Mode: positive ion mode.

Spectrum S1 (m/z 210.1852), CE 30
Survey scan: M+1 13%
69.0698 1 C5H9+
70.0652 1 C4H8N+
81.0698 1 C6H9+
83.0854 1 C6H11+
86.0964 2 C5H12N+
95.0856 1 C7H11+
106.0862 3
122.0964 1 C8H12N+ loss of C5H12O
126.0912 5 C7H12NO+ loss of C6H12
210.1850 100 C13H24NO+ (precursor)
ID: Ion formula C13H24NO+; adduct and structure open. (p = 0.98). Retention time: 4.7 min.

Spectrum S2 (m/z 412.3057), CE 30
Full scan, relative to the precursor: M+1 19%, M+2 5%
100.0757 28 C5H10NO+
110.0964 44 C7H12N+
208.1698 13 C13H22NO+
212.1647 28 C12H22NO2+
226.1802 44 C13H24NO2+
252.1953 16 C15H26NO2+
284.1862 19 C15H26NO4+
310.2009 22 C17H28NO4+
324.2167 14 C18H30NO4+ loss of C5H12O
412.3054 100 C23H42NO5+ (precursor)
ID: Tentative composition C23H42NO5+. (p = 0.82). Retention time: 4.7 min.

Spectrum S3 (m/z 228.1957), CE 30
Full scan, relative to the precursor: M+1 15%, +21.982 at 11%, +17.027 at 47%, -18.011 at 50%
67.0542 23 C5H7+
69.0699 23 C5H9+
81.0698 39 C6H9+
83.0856 54 C6H11+
95.0855 100 C7H11+
97.1012 30 C7H13+
100.1122 28 C6H14N+
109.1011 60 C8H13+
175.1479 61 C13H19+ loss of 2 H2O + NH3
193.1588 24 C13H21O+ loss of H2O + NH3
ID: Ion formula C13H26NO2+; adduct and structure open. (p = 1.00). Retention time: 4.7 min.

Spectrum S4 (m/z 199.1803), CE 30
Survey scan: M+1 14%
74.0964 100 C4H12N+
83.0855 3
100.0756 36 C5H10NO+ loss of C6H13N
114.9711 3
154.0417 3
199.1804 45 C11H23N2O+ (precursor)
ID: Likely formula C11H22N2O ([M+H]+, ion C11H23N2O+). (p = 0.95). Retention time: 4.8 min.
Structure candidates for C11H22N2O [M+H]+, most likely first: 3-cyclohexyl-1,1-diethylurea, CCN(CC)C(=O)NC1CCCCC1, p=0.20; not listed, p=0.80

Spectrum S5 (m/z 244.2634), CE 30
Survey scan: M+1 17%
57.0699 7 C4H9+
62.0600 18 C2H8NO+
71.0855 6 C5H11+
85.1011 4 C6H13+
226.2529 1
244.2632 100 C15H34NO+ (precursor)
ID: Likely formula C15H33NO ([M+H]+, ion C15H34NO+). (p = 0.99). Retention time: 4.8 min.
Structure candidates for C15H33NO [M+H]+, most likely first: 2-(tridecan-2-ylamino)ethanol, CCCCCCCCCCCC(C)NCCO, p=0.16; not listed, p=0.84

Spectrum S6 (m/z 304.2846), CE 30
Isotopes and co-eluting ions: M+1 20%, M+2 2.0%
56.0495 11 C3H6N+
57.0699 14 C4H9+
58.0652 14 C3H8N+
71.0856 15 C5H11+
74.0601 29 C3H8NO+
85.1013 9 C6H13+
86.0601 7 C4H8NO+
122.0812 91 C4H12NO3+
256.2635 5 C16H34NO+ loss of CH4O2
304.2847 100 C17H38NO3+ (precursor)
ID: Ion formula C17H38NO3+; adduct and structure open. (p = 0.96). Retention time: 4.8 min.

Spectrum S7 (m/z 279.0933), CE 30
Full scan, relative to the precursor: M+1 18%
81.0699 1
95.0859 1
149.0230 1
201.0464 4 C12H10OP+ from *P(=O)(c1ccccc1)c1ccccc1
219.0568 2
279.0934 100 C18H16OP+ (precursor)
ID: C18H15OP, seen as [M+H]+; assigned to Triphenylphosphine oxide, O=P(c1ccccc1)(c1ccccc1)c1ccccc1. Class: Benzene and substituted derivatives. (p = 0.96). Retention time: 4.8 min.
Structure candidates for C18H15OP [M+H]+, most likely first: Triphenylphosphine oxide, O=P(c1ccccc1)(c1ccccc1)c1ccccc1, p=0.96; not listed, p=0.04

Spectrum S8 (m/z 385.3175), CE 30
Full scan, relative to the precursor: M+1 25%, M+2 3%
70.0651 4 C4H8N+
112.0869 4 C5H10N3+
115.0865 4 C5H11N2O+
116.0706 5 C5H10NO2+
158.0923 17 C6H12N3O2+
175.1189 12 C6H15N4O2+
325.2848 2 C19H37N2O2+ loss of CH4N2O
326.2688 10 C19H36NO3+ loss of CH5N3
368.2906 16 C20H38N3O3+ loss of NH3
385.3170 100 C20H41N4O3+ (precursor)
ID: Likely formula C20H40N4O3 ([M+H]+, ion C20H41N4O3+). Class: Carboxylic acids and derivatives. (p = 0.99). Retention time: 4.8 min.
Structure candidates for C20H40N4O3 [M+H]+, most likely first: C14:0 N-Acyl Arginine, CCCCCCCCCCCCCC(=O)NC(CCCN=C(N)N)C(=O)O, p=0.21; not listed, p=0.79

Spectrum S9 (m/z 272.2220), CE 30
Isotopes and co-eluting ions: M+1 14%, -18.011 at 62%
90.0912 17 C4H12NO+
95.0857 16 C7H11+
109.1012 16 C8H13+
191.1789 15 C14H23+ loss of CH7NO3
208.2068 26 C14H26N+ loss of CH2O2 + H2O
230.1402 28
231.1237 21
236.2009 27 C15H26NO+ loss of 2 H2O
254.2114 100 C15H28NO2+ loss of H2O
254.2469 30
ID: Likely formula C15H29NO3 ([M+H]+, ion C15H30NO3+). (p = 0.86). Retention time: 4.9 min.

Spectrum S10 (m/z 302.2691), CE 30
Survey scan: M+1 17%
57.0698 4 C4H9+
71.0856 4 C5H11+
74.0600 3 C3H8NO+
88.0757 9 C4H10NO+
102.0549 15 C4H8NO2+
116.0706 29 C5H10NO2+
120.0654 7 C4H10NO3+
241.2160 3 C15H29O2+ loss of C2H7NO
284.2588 3 C17H34NO2+ loss of H2O
302.2688 100 C17H36NO3+ (precursor)
ID: Likely formula C17H35NO3 ([M+H]+, ion C17H36NO3+). (p = 0.87). Retention time: 4.9 min.
Structure candidates for C17H35NO3 [M+H]+, most likely first: CCCCCCCCCCCCCNC(C(=O)O)C(C)O, p=0.16; N,N-bis(2-hydroxyethyl)tridecanamide, CCCCCCCCCCCCC(=O)N(CCO)CCO, p=0.06; not listed, p=0.78

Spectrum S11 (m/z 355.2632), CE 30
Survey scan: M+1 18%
107.0854 7 C8H11+
145.1013 6 C11H13+
147.1170 6 C11H15+
159.1169 9 C12H15+
161.1334 8 C12H17+
213.1630 12 C16H21+
227.1790 6 C17H23+
245.1537 10 C16H21O2+
337.2536 8
355.2633 100 C24H35O2+ (precursor)
ID: Ion formula C24H35O2+; adduct and structure open. Class: Steroids and steroid derivatives. (p = 1.00). Retention time: 4.9 min.

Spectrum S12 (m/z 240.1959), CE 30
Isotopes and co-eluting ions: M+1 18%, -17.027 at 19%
69.0700 21 C5H9+
81.0697 74 C6H9+
89.0596 19
93.0700 25 C7H9+
95.0854 100 C7H11+
107.0854 39 C8H11+
109.1011 23 C8H13+
121.1016 41 C9H13+
135.1164 24 C10H15+
223.1689 34 C14H23O2+ loss of NH3
ID: Likely formula C14H22O2 ([M+NH4]+, ion C14H26NO2+). (p = 0.94). Retention time: 5.0 min.
Structure candidates for C14H22O2 [M+NH4]+, most likely first: C=CC(=O)OCCC1CCC2CC1C2(C)C, p=0.07; C=C1C2C(CC1(C)CCOC(C)=O)C2(C)C, p=0.03; not listed, p=0.90

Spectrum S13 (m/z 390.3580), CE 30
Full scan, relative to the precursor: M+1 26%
89.0600 1
133.0984 1
146.1172 1 C7H16NO2+
284.2946 7 C18H38NO+
328.2747 1
328.3207 30 C20H42NO2+ loss of C2H6O2
390.3579 100 C22H48NO4+ (precursor)
ID: Tentative composition C22H48NO4+. (p = 0.60). Retention time: 5.0 min.

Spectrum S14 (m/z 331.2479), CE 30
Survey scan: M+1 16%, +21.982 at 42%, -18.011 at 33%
57.0699 68 C4H9+
71.0856 68 C5H11+
81.0700 57 C6H9+
85.1012 98 C6H13+
113.0960 87 C7H13O+
121.1013 54 C9H13+
122.0811 87
139.1113 75 C9H15O+
277.2167 100 C18H29O2+ loss of 3 H2O
295.2268 91 C18H31O3+ loss of 2 H2O
ID: Likely formula C18H34O5 ([M+H]+, ion C18H35O5+). (p = 0.93). Retention time: 5.0 min.

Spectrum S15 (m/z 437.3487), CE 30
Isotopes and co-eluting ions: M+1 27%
70.0651 4 C4H8N+
112.0866 3 C5H10N3+
115.0865 7 C5H11N2O+
116.0706 6 C5H10NO2+
158.0924 18 C6H12N3O2+
175.1187 12 C6H15N4O2+
378.2997 9 C23H40NO3+ loss of CH5N3
419.3373 2 C24H43N4O2+ loss of H2O
420.3233 12
437.3484 100 C24H45N4O3+ (precursor)
ID: Likely formula C24H44N4O3 ([M+H]+, ion C24H45N4O3+). Class: Carboxylic acids and derivatives. (p = 0.96). Retention time: 5.0 min.

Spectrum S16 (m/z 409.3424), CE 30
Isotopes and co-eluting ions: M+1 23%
84.0808 100 C5H10N+
95.0854 5 C7H11+
101.1069 3
109.1009 6 C8H13+
129.1022 93 C6H13N2O+
130.0862 54 C6H12NO2+
147.1128 63 C6H15N2O2+
346.3114 4
392.3167 4 C24H42NO3+ loss of NH3
409.3421 50 C24H45N2O3+ (precursor)
ID: Likely formula C24H44N2O3 ([M+H]+, ion C24H45N2O3+). Class: Carboxylic acids and derivatives. (p = 0.98). Retention time: 5.0 min.

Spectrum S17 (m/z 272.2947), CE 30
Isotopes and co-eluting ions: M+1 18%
57.0699 5 C4H9+
62.0600 16 C2H8NO+
71.0855 5 C5H11+
85.1011 4 C6H13+
254.2840 1 C17H36N+ loss of H2O
272.2945 100 C17H38NO+ (precursor)
ID: Likely formula C17H37NO ([M+H]+, ion C17H38NO+). (p = 0.99). Retention time: 5.1 min.
Structure candidates for C17H37NO [M+H]+, most likely first: CCCCCCCCCCCCCC(C)NCCO (in silico), p=0.12; 2-pentadecoxyethanamine, CCCCCCCCCCCCCCCOCCN, p=0.10; not listed, p=0.78

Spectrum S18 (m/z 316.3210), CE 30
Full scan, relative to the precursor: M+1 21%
57.0699 1 C4H9+
70.0650 1
71.0857 1 C5H11+
85.1013 1 C6H13+
88.0757 3
106.0862 13
298.3091 1
316.3209 100 C19H42NO2+ (precursor)
ID: Ion formula C19H42NO2+; adduct and structure open. (p = 1.00). Retention time: 5.1 min.

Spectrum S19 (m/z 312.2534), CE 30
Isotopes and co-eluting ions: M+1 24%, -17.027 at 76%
69.0699 83 C5H9+
81.0699 96 C6H9+
95.0854 75 C7H11+
135.1168 48 C10H15+
137.1326 53 C10H17+
178.1589 80
206.1539 61
276.2323 64 C18H30NO+ loss of 2 H2O
294.2430 100 C18H32NO2+ loss of H2O
312.2533 86 C18H34NO3+ (precursor)
ID: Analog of FA 16:1; mass difference +57.0215, +C2H3NO. Ion C18H34NO3+, neutral C18H33NO3. The link is tentative. Retention time: 5.1 min.

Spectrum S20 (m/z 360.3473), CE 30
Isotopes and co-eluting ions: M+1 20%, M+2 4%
88.0756 1 C4H10NO+
117.9594 1
298.3103 23 C19H40NO+ loss of C2H6O2
342.3354 2
360.3470 100 C21H46NO3+ (precursor)
ID: Likely formula C21H45NO3 ([M+H]+, ion C21H46NO3+). (p = 0.88). Retention time: 5.1 min.
Structure candidates for C21H45NO3 [M+H]+, most likely first: CCCCCCCCCCCCCCCN(CCO)CCOCCO (in silico), p=0.21; not listed, p=0.79

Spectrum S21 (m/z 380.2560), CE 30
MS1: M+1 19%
82.0652 4 C5H8N+
93.0697 3 C7H9+
264.2685 100
ID: [M+H]+ of SPBP 18:1;O2, C18H38NO5P; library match, given at the level the spectrum supports. (sphingoid base phosphate). Retention time: 5.2 min.

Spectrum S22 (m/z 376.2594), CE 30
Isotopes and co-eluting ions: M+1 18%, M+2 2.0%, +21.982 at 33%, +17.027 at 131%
57.0699 1 C4H9+
209.1284 1 C11H17N2O2+
292.2017 2 C16H26N3O2+ loss of C5H8O
293.1858 4 C16H25N2O3+ loss of C5H9N
302.1863 5 C17H24N3O2+ loss of C4H10O
358.2487 2 C21H32N3O2+ loss of H2O
376.2592 100 C21H34N3O3+ (precursor)
ID: Ion formula C21H34N3O3+; adduct and structure open. Class: Benzene and substituted derivatives. (p = 0.93). Retention time: 5.2 min.

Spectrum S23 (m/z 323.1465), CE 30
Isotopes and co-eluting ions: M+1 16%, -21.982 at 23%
81.0698 1 C6H9+
99.0801 1 C6H11O+
109.1012 1 C8H13+
111.0809 1 C7H11O+
137.0331 1
151.1123 1 C10H15O+
165.1269 1 C11H17O+
251.1250 10 C12H20NaO4+ loss of C3H4O2
323.1467 100 C15H24NaO6+ (precursor)
ID: Likely formula C15H24O6 ([M+Na]+, ion C15H24NaO6+). (p = 0.97). Retention time: 5.2 min.

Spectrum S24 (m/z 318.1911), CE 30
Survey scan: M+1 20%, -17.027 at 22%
55.0178 7 C3H3O+
106.0863 5
113.0597 100 C6H9O2+
295.0898 6
ID: Ion formula C15H28NO6+; adduct and structure open. (p = 0.92). Retention time: 5.2 min.

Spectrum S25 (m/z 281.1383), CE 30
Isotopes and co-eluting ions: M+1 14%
57.0336 15 C3H5O+
69.0335 35 C4H5O+
81.0699 13 C6H9+
83.0492 15 C5H7O+
85.0284 15 C4H5O2+
91.0389 12 C3H7O3+
95.0856 12 C7H11+
107.0855 34 C8H11+
111.0442 12 C6H7O2+
135.0804 100 C9H11O+
ID: Ion formula C15H21O5+; adduct and structure open. (p = 1.00). Retention time: 5.2 min.
Structure candidates for C15H22O6 [M+H-H2O]+, most likely first: Cc1ccc(C2OC(CO)C(O)C(C(O)CO)O2)cc1C, p=0.27; Cc1ccc(C2OCC(O)C(C(O)C(O)CO)O2)cc1C, p=0.09; Cc1ccc(C2OCC(O)C(C(O)C(O)CO)O2)c(C)c1, p=0.07; not listed, p=0.57

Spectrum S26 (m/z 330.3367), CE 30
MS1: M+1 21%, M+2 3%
57.0698 1 C4H9+
88.0755 1 C4H10NO+
106.0862 1 C4H12NO2+
120.0655 1
312.3263 2 C20H42NO+ loss of H2O
330.3368 100 C20H44NO2+ (precursor)
ID: Ion formula C20H44NO2+; adduct and structure open. (p = 0.99). Retention time: 5.3 min.
Structure candidates, most likely first: 2-[hexadecyl(2-hydroxyethyl)amino]ethanol, CCCCCCCCCCCCCCCCN(CCO)CCO as [M+H]+, p=0.47; eicosanoate, CCCCCCCCCCCCCCCCCCCC(=O)O as [M+NH4]+, p=0.04; not listed, p=0.49

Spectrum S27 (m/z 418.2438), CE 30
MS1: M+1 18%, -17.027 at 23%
111.0440 32 C6H7O2+
119.0856 32 C9H11+
120.0890 29
121.0923 7
129.0546 62 C6H9O3+
147.0653 8 C6H11O4+
183.1014 30 C10H15O3+
201.1120 100 C10H17O4+
255.1590 8 C14H23O4+
401.2158 6 C20H33O8+ loss of NH3
ID: Ion formula C20H36NO8+; adduct and structure open. (p = 1.00). Retention time: 5.3 min.

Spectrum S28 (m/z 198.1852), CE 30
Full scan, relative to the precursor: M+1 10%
69.0698 11 C5H9+
81.0698 13 C6H9+
83.0856 32 C6H11+
97.1013 32 C7H13+
100.0754 12 C5H10NO+ loss of C7H14
107.0854 10 C8H11+ loss of C4H13NO
114.0911 11 C6H12NO+ loss of C6H12
163.1482 47 C12H19+ loss of H2O + NH3
181.1586 26 C12H21O+ loss of NH3
198.1853 100 C12H24NO+ (precursor)
ID: Ion formula C12H24NO+; adduct and structure open. May be an in-source fragment. (p = 1.00). Retention time: 5.3 min.

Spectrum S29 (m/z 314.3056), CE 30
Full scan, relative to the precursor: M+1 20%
57.0699 5 C4H9+
71.0857 4 C5H11+
73.0285 22 C3H5O2+
83.0854 2 C6H11+
85.1011 2 C6H13+
90.0551 2 C3H8NO2+
95.0857 2 C7H11+
268.3000 36 C18H38N+ loss of CH2O2
296.2946 4 C19H38NO+ loss of H2O
314.3064 100 C19H40NO2+ (precursor)
ID: Likely formula C19H39NO2 ([M+H]+, ion C19H40NO2+). Class: Carboxylic acids and derivatives. (p = 0.75). Retention time: 5.3 min.

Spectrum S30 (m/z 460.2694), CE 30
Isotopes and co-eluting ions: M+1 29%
69.0335 5 C4H5O+
119.0855 100 C9H11+
129.0547 7 C6H9O3+
135.0805 35 C9H11O+
147.0652 6 C6H11O4+
ID: Precursor ion composition C26H38NO6+; no structure assigned. Retention time: 5.4 min.

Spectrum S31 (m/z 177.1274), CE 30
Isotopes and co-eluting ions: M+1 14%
119.0854 14 C9H11+ loss of C3H6O
135.0805 7 C9H11O+ loss of C3H6
135.9264 9
137.0962 17 C9H13O+ loss of C3H4
147.0915 3
149.0233 4
149.0963 3 C10H13O+ loss of C2H4
149.1326 9 C11H17+ loss of CO
161.0957 7 C11H13O+ loss of CH4
177.1274 100 C12H17O+ (precursor)
ID: Ion formula C12H17O+; adduct and structure open. (p = 0.98). Retention time: 5.4 min.

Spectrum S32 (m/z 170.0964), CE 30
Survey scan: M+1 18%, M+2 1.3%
92.0494 3 C6H6N+ loss of C6H6
93.0573 2 C6H7N+•
133.0761 1
170.0962 100 C12H12N+ (precursor)
ID: Ion formula C12H12N+; adduct and structure open. (p = 1.00). Retention time: 5.4 min.

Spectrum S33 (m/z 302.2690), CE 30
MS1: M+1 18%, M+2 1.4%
57.0699 12 C4H9+
70.0652 5 C4H8N+
71.0855 12 C5H11+
85.1012 9 C6H13+
88.0757 100 C4H10NO+
106.0862 58 C4H12NO2+
241.2161 43 C15H29O2+ loss of C2H7NO
302.2687 15 C17H36NO3+ (precursor)
ID: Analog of Lauryl diethanolamide (CCCCCCCCCCCC(=O)N(CCO)CCO); mass difference +14.0157, +CH2. So [M+H]+ of C17H35NO3. Suggests one more CH2 (methylated form or homolog). Treat the relationship as a lead only. Retention time: 5.5 min.

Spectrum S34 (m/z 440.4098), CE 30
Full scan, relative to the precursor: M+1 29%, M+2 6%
62.0600 11 C2H8NO+
85.0646 4 C5H9O+
102.0913 4 C5H12NO+
123.1167 4 C9H15+
283.2629 27 C18H35O2+
300.2896 20 C18H38NO2+
340.3207 100 C21H42NO2+
341.3237 4
384.3472 3
440.4095 78 C27H54NO3+ (precursor)
ID: Likely formula C27H53NO3 ([M+H]+, ion C27H54NO3+). Class: Fatty Acyls. (p = 0.97). Retention time: 5.5 min.
Structure candidates for C27H53NO3 [M+H]+, most likely first: CCCCCCCCCCCCCCCC(=O)OCCN1C(C)(C)CC(O)CC1(C)C (in silico), p=0.20; not listed, p=0.80

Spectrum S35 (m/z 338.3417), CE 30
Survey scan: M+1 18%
57.0699 56 C4H9+
69.0699 69 C5H9+
71.0855 50 C5H11+
81.0699 67 C6H9+
83.0855 100 C6H11+
95.0855 70 C7H11+
97.1011 98 C7H13+
111.1168 59 C8H15+
303.3041 52 C22H39+ loss of H2O + NH3
338.3417 80 C22H44NO+ (precursor)
ID: Ion formula C22H44NO+; adduct and structure open. Class: Fatty Acyls. May be an in-source fragment. (p = 1.00). Retention time: 5.6 min.

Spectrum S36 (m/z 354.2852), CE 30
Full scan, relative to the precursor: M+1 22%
59.0492 13 C3H7O+
87.0443 11 C4H7O2+
101.0961 4
103.0754 100 C5H11O2+
119.0707 5 C5H11O3+
163.1323 4 C8H19O3+
308.8990 3
ID: Likely formula C17H36O6 ([M+NH4]+, ion C17H40NO6+). Class: Organooxygen compounds. (p = 0.94). Retention time: 5.6 min.
Structure candidates for C17H36O6 [M+NH4]+, most likely first: CCCCOCCOCCOCOCCOCCOCCCC, p=0.42; not listed, p=0.58

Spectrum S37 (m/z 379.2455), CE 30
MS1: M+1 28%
69.0698 3 C5H9+
71.0853 2 C5H11+
95.0856 3 C7H11+
107.9844 2
109.1017 2 C8H13+
155.0107 3
301.2144 3 C18H30NaO2+ loss of C2H6O3
319.2248 39 C18H32NaO3+ loss of C2H4O2
342.2661 2
379.2451 100 C20H36NaO5+ (precursor)
ID: Likely formula C20H36O5 ([M+Na]+, ion C20H36NaO5+). (p = 0.92). Retention time: 5.6 min.
Structure candidates for C20H36O5 [M+Na]+, most likely first: CCCCCCCCCCCCC(O)C1(O)C(O)C=CC1OC(C)=O, p=0.12; CCCCCCCCCCCCC(OC(C)=O)C1(O)C(O)C=CC1O, p=0.10; not listed, p=0.78

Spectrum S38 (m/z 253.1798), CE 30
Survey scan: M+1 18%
57.0699 12 C4H9+
97.0284 3
123.0442 4
141.0546 50 C7H9O3+
179.1066 15 C11H15O2+ loss of C4H10O
197.1171 100 C11H17O3+ loss of C4H8
253.1794 4 C15H25O3+ (precursor)
ID: Likely formula C15H24O3 ([M+H]+, ion C15H25O3+). (p = 0.95). Retention time: 5.6 min.
Structure candidates for C15H24O3 [M+H]+, most likely first: 5,7-ditert-butyl-8-oxabicyclo[3.2.1]octane-3,6-dione, CC(C)(C)C1C(=O)C2(C(C)(C)C)CC(=O)CC1O2, p=0.09; CC(C)(C)CC(=O)C=CC=CC(=O)OC(C)(C)C (in silico), p=0.04; not listed, p=0.87

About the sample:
Sample origin: Lacticaseibacillus casei
Mass spectrometer: Thermo Orbitrap Exploris 120
Run details: genotype: wild type; treatment: hydrogen peroxide oxidative stress; dose: 1.5 mM; material: bacterial cells; method: positive ion mode, reversed phase; time: 2 hours; medium: MRS
Project: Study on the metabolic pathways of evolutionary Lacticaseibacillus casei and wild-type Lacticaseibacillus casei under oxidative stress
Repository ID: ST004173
